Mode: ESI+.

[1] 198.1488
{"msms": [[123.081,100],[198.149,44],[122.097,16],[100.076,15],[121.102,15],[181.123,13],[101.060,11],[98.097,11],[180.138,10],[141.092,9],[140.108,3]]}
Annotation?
The ion is C11H20NO2+. It comes off at 1617 s. Collision energy 35.
Annotated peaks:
m/z 98.097 C6H12N+
m/z 100.076 C5H10NO+
m/z 101.060 C5H9O2+
m/z 121.102 C9H13+
m/z 122.097 C8H12N+
m/z 123.081 C8H11O+
m/z 141.092 C8H13O2+
m/z 180.138 C11H18NO+
m/z 181.123 C11H17O2+
m/z 198.149 precursor

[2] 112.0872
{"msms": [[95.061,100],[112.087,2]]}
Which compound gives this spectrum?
Histamine, NCCc1c[nH]cn1 or a close isomer (C5H9N3, [M+H]+). It comes off at 1617 s. Collision energy 35.
Annotated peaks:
m/z 95.061 C5H7N2+
m/z 112.087 precursor
Ranked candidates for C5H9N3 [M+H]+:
Histamine, NCCc1c[nH]cn1 0.48
none of these 0.52

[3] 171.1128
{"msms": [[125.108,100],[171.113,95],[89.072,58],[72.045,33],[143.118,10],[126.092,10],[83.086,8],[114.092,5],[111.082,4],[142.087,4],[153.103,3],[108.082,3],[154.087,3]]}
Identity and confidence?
The ion is C8H15N2O2+. It comes off at 1619 s. Collision energy 35.
Annotated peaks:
m/z 72.045 C3H6NO+
m/z 83.086 C6H11+
m/z 89.072 C3H9N2O+
m/z 114.092 C6H12NO+
m/z 125.108 C7H13N2+
m/z 126.092 C7H12NO+
m/z 143.118 C7H15N2O+
m/z 171.113 precursor

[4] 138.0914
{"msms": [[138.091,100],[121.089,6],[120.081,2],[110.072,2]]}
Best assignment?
The ion is C8H12NO+. It comes off at 1619 s. Collision energy 35.
Annotated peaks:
m/z 120.081 C8H10N+
m/z 138.091 precursor
Ranked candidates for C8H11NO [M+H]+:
N-methyl-N-(2-methylphenyl)hydroxylamine, Cc1ccccc1N(C)O 0.12
N,N-Dimethylaniline N-oxide, C[N+](C)([O-])c1ccccc1 0.05
N-(2,6-dimethylphenyl)hydroxylamine, Cc1cccc(C)c1NO 0.04
none of these 0.79

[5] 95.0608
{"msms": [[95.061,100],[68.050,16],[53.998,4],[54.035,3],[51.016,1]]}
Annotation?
Ion C5H7N2+, likely [M+H]+ of C5H6N2; structure open. It comes off at 1621 s. Collision energy 35.
Annotated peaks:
m/z 54.035 C3H4N+
m/z 68.050 C4H6N+
m/z 95.061 precursor
Ranked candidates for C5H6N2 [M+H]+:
2-methylpyrazine, Cc1cnccn1 0.31
none of these 0.69

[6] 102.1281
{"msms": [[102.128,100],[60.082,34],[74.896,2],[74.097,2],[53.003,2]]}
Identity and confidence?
The ion is C6H16N+. It comes off at 1628 s. Collision energy 35.
Annotated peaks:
m/z 60.082 C3H10N+
m/z 74.097 C4H12N+
m/z 102.128 precursor

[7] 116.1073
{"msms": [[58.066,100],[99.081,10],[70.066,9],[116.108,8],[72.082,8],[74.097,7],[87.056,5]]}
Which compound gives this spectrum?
The ion is C6H14NO+. It comes off at 1629 s. Collision energy 35.
Annotated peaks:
m/z 58.066 C3H8N+
m/z 70.066 C4H8N+
m/z 72.082 C4H10N+
m/z 74.097 C4H12N+
m/z 99.081 C6H11O+
m/z 116.108 precursor

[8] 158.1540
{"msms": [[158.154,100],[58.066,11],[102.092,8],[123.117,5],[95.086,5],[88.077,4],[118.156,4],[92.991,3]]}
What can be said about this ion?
The ion is C9H20NO+. It comes off at 1633 s. Collision energy 35.
Annotated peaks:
m/z 58.066 C3H8N+
m/z 88.077 C4H10NO+
m/z 95.086 C7H11+
m/z 102.092 C5H12NO+
m/z 123.117 C9H15+
m/z 158.154 precursor
Ranked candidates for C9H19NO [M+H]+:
2,2,6,6-Tetramethyl-4-piperidinol, CC1(C)CC(O)CC(C)(C)N1 0.28
none of these 0.72

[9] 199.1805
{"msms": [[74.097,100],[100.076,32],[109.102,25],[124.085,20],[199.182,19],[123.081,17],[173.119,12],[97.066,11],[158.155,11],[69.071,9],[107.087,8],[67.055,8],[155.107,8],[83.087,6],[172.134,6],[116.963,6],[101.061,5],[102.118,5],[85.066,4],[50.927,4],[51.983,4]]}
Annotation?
The ion is C11H23N2O+. Another ion of the same compound would help confirm this. It comes off at 1633 s. Collision energy 35.
Annotated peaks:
m/z 67.055 C5H7+
m/z 69.071 C5H9+
m/z 74.097 C4H12N+
m/z 83.087 C6H11+
m/z 85.066 C5H9O+
m/z 97.066 C6H9O+
m/z 100.076 C5H10NO+
m/z 107.087 C8H11+
m/z 109.102 C8H13+
m/z 158.155 C9H20NO+
m/z 199.182 precursor

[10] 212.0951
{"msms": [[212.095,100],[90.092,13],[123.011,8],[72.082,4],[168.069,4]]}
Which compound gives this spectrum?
The ion is C7H18NO4S+. It comes off at 1639 s. Collision energy 35.
Annotated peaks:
m/z 72.082 C4H10N+
m/z 90.092 C4H12NO+
m/z 123.011 C3H7O3S+
m/z 168.069 C5H14NO3S+
m/z 212.095 precursor
Ranked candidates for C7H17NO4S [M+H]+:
C[N+](C)(CCO)CCCS(=O)(=O)[O-] 0.30
none of these 0.70

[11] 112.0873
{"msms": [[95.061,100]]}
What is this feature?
Histamine, NCCc1c[nH]cn1 or a close isomer (C5H9N3, [M+H]+). It comes off at 1640 s. Collision energy 35.
Annotated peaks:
m/z 95.061 C5H7N2+
Ranked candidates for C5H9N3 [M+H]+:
Histamine, NCCc1c[nH]cn1 0.48
none of these 0.52

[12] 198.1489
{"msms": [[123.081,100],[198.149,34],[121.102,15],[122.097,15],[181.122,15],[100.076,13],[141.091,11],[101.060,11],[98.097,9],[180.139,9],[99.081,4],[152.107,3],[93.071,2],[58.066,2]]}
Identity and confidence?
The ion is C11H20NO2+. It comes off at 1640 s. Collision energy 35.
Annotated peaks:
m/z 98.097 C6H12N+
m/z 100.076 C5H10NO+
m/z 101.060 C5H9O2+
m/z 121.102 C9H13+
m/z 122.097 C8H12N+
m/z 123.081 C8H11O+
m/z 141.091 C8H13O2+
m/z 180.139 C11H18NO+
m/z 181.122 C11H17O2+
m/z 198.149 precursor

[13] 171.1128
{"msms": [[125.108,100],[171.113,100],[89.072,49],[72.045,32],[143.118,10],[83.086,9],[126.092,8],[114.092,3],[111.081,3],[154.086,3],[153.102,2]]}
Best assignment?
The ion is C8H15N2O2+. It comes off at 1642 s. Collision energy 35.
Annotated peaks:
m/z 72.045 C3H6NO+
m/z 83.086 C6H11+
m/z 89.072 C3H9N2O+
m/z 125.108 C7H13N2+
m/z 126.092 C7H12NO+
m/z 143.118 C7H15N2O+
m/z 171.113 precursor

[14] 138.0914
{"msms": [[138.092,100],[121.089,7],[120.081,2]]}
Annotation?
The ion is C8H12NO+. It comes off at 1642 s. Collision energy 35.
Annotated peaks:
m/z 120.081 C8H10N+
m/z 138.092 precursor
Ranked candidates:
2,4,6-Trimethylpyridine 1-oxide, Cc1cc(C)[n+]([O-])c(C)c1 as [M+H]+ 0.09
1-hydroxy-2,4,5-trimethylpyridin-1-ium, Cc1cc(C)[n+](O)cc1C as [M]+ 0.05
1-hydroxy-3,4,5-trimethylpyridin-1-ium, Cc1c[n+](O)cc(C)c1C as [M]+ 0.05
none of these 0.81

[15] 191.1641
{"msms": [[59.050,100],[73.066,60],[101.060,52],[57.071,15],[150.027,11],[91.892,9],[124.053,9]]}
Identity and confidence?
Ion C10H23O3+, likely [M+H]+ of C10H22O3; structure open. Likely class: Organooxygen compounds. It comes off at 1649 s. Collision energy 35.
Annotated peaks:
m/z 57.071 C4H9+
m/z 59.050 C3H7O+
m/z 73.066 C4H9O+
m/z 101.060 C5H9O2+
Ranked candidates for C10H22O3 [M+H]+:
1-(1-butoxypropan-2-yloxy)propan-2-ol, CCCCOCC(C)OCC(C)O 0.17
3-(3-butoxypropoxy)propan-1-ol, CCCCOCCCOCCCO (in silico) 0.03
none of these 0.80

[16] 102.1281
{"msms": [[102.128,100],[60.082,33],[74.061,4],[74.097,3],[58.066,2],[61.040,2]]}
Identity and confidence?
The ion is C6H16N+. It comes off at 1651 s. Collision energy 35.
Annotated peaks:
m/z 58.066 C3H8N+
m/z 60.082 C3H10N+
m/z 74.097 C4H12N+
m/z 102.128 precursor

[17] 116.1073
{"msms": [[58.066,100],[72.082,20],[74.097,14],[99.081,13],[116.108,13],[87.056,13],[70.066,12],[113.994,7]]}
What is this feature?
The ion is C6H14NO+. It comes off at 1651 s. Collision energy 35.
Annotated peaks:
m/z 58.066 C3H8N+
m/z 70.066 C4H8N+
m/z 72.082 C4H10N+
m/z 74.097 C4H12N+
m/z 99.081 C6H11O+
m/z 116.108 precursor

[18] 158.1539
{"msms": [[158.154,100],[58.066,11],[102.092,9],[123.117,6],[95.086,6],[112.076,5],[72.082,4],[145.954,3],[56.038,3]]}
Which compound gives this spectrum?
The ion is C9H20NO+. It comes off at 1656 s. Collision energy 35.
Annotated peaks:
m/z 58.066 C3H8N+
m/z 72.082 C4H10N+
m/z 95.086 C7H11+
m/z 102.092 C5H12NO+
m/z 123.117 C9H15+
m/z 158.154 precursor

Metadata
Organism: Mus musculus
Acquired on: Thermo Q Exactive Orbitrap
Study design: Primary NK cells from human blood and mouse spleen were profiled by metabolomics either freshly isolated or after 3 days of IL-2/IL-15 culture. The design compares naive and cytokine-activated NK cells.
Run details: treatment: IL-2 and IL-15 stimulation; material: primary NK cells from spleen
Data set: Primary human and mouse NK cell metabolomics
